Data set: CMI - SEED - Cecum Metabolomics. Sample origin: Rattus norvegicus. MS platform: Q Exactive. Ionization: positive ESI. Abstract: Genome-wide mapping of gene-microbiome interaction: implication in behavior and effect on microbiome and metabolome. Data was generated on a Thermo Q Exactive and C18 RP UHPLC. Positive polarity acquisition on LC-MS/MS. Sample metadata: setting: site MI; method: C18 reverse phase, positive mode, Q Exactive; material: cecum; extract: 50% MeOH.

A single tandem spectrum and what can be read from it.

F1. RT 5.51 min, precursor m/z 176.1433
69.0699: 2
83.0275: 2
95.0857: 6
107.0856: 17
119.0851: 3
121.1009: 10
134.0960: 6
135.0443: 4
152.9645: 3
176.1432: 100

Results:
F1 (176.1433): The ion is C12H18N+.
Fragment ions: 69.0699: C5H9+ | 95.0857: C7H11+ | 107.0856: C8H11+ | 119.0851: C9H11+ | 121.1009: C9H13+ | 134.0960: C9H12N+ | 176.1432: precursor
